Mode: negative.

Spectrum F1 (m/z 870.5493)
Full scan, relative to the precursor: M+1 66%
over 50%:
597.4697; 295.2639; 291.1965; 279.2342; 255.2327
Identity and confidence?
Unassigned. Observed at 336 s. CE 30.

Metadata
Source: Caenorhabditis elegans
MS platform: Thermo Orbitrap ID-X Tribrid
Method: negative mode lipidomics, C18
Genotype: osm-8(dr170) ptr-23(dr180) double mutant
Medium: NGM plates with OP50, 51 mM NaCl
Material: whole worms (day 1 adults)
Time: day 1 adult
Run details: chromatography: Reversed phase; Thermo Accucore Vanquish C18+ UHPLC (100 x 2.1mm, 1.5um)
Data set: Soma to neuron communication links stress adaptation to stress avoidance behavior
